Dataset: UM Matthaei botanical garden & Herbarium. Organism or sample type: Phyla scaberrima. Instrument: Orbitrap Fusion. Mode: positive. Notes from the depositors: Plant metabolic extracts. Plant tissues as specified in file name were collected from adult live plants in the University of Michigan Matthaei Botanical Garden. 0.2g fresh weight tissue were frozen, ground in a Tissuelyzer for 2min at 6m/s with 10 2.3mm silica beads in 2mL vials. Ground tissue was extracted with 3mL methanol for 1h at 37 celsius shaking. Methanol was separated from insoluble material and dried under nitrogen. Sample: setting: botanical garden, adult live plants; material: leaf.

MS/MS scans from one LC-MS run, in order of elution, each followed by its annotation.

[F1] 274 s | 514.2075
strong (>30%): 251.0940 [C16H13NO2+•] 282.1124 [C17H16NO3+] 334.1436 [C21H20NO3+] 352.1541 [C21H22NO4+] 514.2074 [precursor]
medium (5-30%): 85.0290 [C4H5O2+] 127.0392 [C6H7O3+] 144.0809 [C10H10N+] 156.0807 [C11H10N+] 165.0546 [C9H9O3+] 170.0964 [C12H12N+] 182.0963 [C13H12N+] 191.0700 [C11H11O3+] 222.0916 [C15H12NO+] 223.0994 246.1275 [C18H16N+] 250.0862 [C16H12NO2+] 274.1223 [C19H16NO+] 283.1201 [C17H17NO3+•] 292.1329 [C19H18NO2+] 302.1174 [C20H16NO2+] 306.1489 [C20H20NO2+] 320.1280 [C20H18NO3+]
weak (<5%): 69.0341 [C4H5O+] 87.0445 97.0288 [C5H5O2+] 130.0652 [C9H8N+] 145.0494 [C6H9O4+] 151.0390 [C8H7O3+] 158.0967 [C11H12N+] 168.0808 [C12H10N+] 169.0887 194.0964 [C14H12N+] 203.0704 [C12H11O3+] 232.1122 [C17H14N+] 256.1123
ID: Composition C27H32NO9+; not identified further. (p = 0.98)

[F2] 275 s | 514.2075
strong (>30%): 251.0939 [C16H13NO2+•] 282.1124 [C17H16NO3+] 334.1435 [C21H20NO3+] 352.1542 [C21H22NO4+] 514.2075 [precursor]
medium (5-30%): 85.0289 [C4H5O2+] 97.0289 [C5H5O2+] 127.0392 [C6H7O3+] 144.0808 [C10H10N+] 156.0807 [C11H10N+] 165.0545 [C9H9O3+] 170.0962 [C12H12N+] 182.0964 [C13H12N+] 191.0705 [C11H11O3+] 222.0910 [C15H12NO+] 246.1278 [C18H16N+] 250.0861 [C16H12NO2+] 274.1227 [C19H16NO+] 283.1201 [C17H17NO3+•] 292.1324 [C19H18NO2+] 302.1173 [C20H16NO2+] 320.1282 [C20H18NO3+]
weak (<5%): 69.0341 [C4H5O+] 87.0449 [C4H7O2+] 130.0650 [C9H8N+] 145.0498 [C6H9O4+] 151.0390 [C8H7O3+] 158.0961 [C11H12N+] 169.0886 181.0885 194.0960 [C14H12N+] 203.0702 [C12H11O3+] 223.0995 256.1119 284.1068 306.1490 [C20H20NO2+]
ID: Composition C27H32NO9+; not identified further. (p = 0.98)

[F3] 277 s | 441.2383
strong (>30%): 441.2383 [precursor]
medium (5-30%): 351.1702 [C21H23N2O3+ loss of C4H10O2] 367.1650 [C21H23N2O4+ loss of C4H10O]
weak (<5%): 71.0498 [C4H7O+] 127.1119 [C8H15O+] 220.0751 [C15H10NO+] 222.0918 264.1018 291.1488 349.1548 423.2278 [C25H31N2O4+ loss of H2O]
ID: Likely formula C25H32N2O5 ([M+H]+, ion C25H33N2O5+). (p = 0.78)

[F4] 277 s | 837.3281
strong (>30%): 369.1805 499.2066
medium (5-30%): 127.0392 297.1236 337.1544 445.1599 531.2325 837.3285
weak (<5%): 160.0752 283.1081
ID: Unassigned.

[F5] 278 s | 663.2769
strong (>30%): 144.0808 [C10H10N+] 334.1435 [C21H20NO3+] 352.1541 [C21H22NO4+] 369.1806 [C21H25N2O4+] 646.2489 [C32H40NO13+ loss of NH3] 663.2744 [precursor]
medium (5-30%): 57.0343 [C3H5O+] 73.0291 [C3H5O2+] 85.0289 [C4H5O2+] 97.0287 [C5H5O2+] 115.0393 [C5H7O3+] 165.0545 [C9H9O3+] 170.0967 [C12H12N+] 251.0947 282.1124 [C17H16NO3+] 283.1202 [C17H17NO3+•] 299.1393 [C17H19N2O3+] 302.1176 [C20H16NO2+] 308.1285 [C19H18NO3+] 320.1279 [C20H18NO3+] 322.1433 [C20H20NO3+] 340.1542 [C20H22NO4+] 351.1703 [C21H23N2O3+] 514.2070 [C27H32NO9+] 531.2335 [C27H35N2O9+]
weak (<5%): 133.0495 156.0805 [C11H10N+] 158.0967 182.0966 249.1383 250.0853 267.1125 274.1217 290.1175 337.1539 [C20H21N2O3+] 484.1977
ID: Likely formula C32H42N2O13 ([M+H]+, ion C32H43N2O13+). (p = 0.98)

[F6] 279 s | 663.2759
strong (>30%): 144.0808 [C10H10N+] 334.1435 [C21H20NO3+] 340.1541 [C20H22NO4+] 352.1541 [C21H22NO4+] 369.1806 [C21H25N2O4+] 646.2490 [C32H40NO13+ loss of NH3] 663.2748 [precursor]
medium (5-30%): 57.0342 [C3H5O+] 73.0291 [C3H5O2+] 85.0290 [C4H5O2+] 97.0289 [C5H5O2+] 115.0393 [C5H7O3+] 165.0549 [C9H9O3+] 170.0960 [C12H12N+] 251.0936 282.1118 [C17H16NO3+] 283.1201 299.1387 [C17H19N2O3+] 302.1174 [C20H16NO2+] 308.1288 [C19H18NO3+] 320.1273 [C20H18NO3+] 322.1432 [C20H20NO3+] 337.1546 [C20H21N2O3+] 351.1710 [C21H23N2O3+] 514.2072 [C27H32NO9+] 531.2324
weak (<5%): 61.0291 156.0804 [C11H10N+] 158.0969 177.0545 182.0965 249.1367 250.0864 267.1121 [C16H15N2O2+] 274.1219 [C19H16NO+] 290.1181
ID: Likely formula C32H42N2O13 ([M+H]+, ion C32H43N2O13+). (p = 0.98)

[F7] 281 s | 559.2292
strong (>30%): 397.1756 [C22H25N2O5+] 476.1915 [C24H30NO9+ loss of C4H5NO] 559.2285 [precursor]
medium (5-30%): 120.0810 [C8H10N+] 139.0389 [C7H7O3+] 260.0917 [C14H14NO4+] 314.1385 [C18H20NO4+] 365.1499 [C21H21N2O4+] 379.1651 [C22H23N2O4+]
weak (<5%): 85.0288 [C4H5O2+] 132.0809 [C9H10N+] 175.0629 186.0912 212.1065 234.0762 251.1175 [C16H15N2O+] 259.0832 262.1073 [C14H16NO4+] 277.0926 277.1335 [C18H17N2O+] 278.1014 282.1129 295.1448 296.1281 308.1276 312.1227 326.1383 337.1537 347.1392 [C21H19N2O3+] 350.1386 351.1710 368.1484 380.1487 [C22H22NO5+] 517.2194 530.2027 542.2009 [C28H32NO10+ loss of NH3]
ID: Likely formula C28H34N2O10 ([M+H]+, ion C28H35N2O10+). (p = 0.94)

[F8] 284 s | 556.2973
strong (>30%): 161.1325 [C12H17+] 179.1431 [C12H19O+] 197.1536 [C12H21O2+]
medium (5-30%): 81.0705 [C6H9+] 85.0290 [C4H5O2+] 95.0860 [C7H11+] 119.0858 [C9H11+] 133.1012 [C10H13+] 137.1325 [C10H17+] 145.0496 [C6H9O4+] 215.1641 [C12H23O3+]
weak (<5%): 83.0861 97.0289 97.0653 97.1017 99.0808 105.0702 113.0965 121.1013 [C9H13+] 127.0392 [C6H7O3+] 135.1169 [C10H15+] 141.0915 163.0602
ID: Likely formula C24H42O13 ([M+NH4]+, ion C24H46NO13+). Class: Fatty Acyls. (p = 0.97)
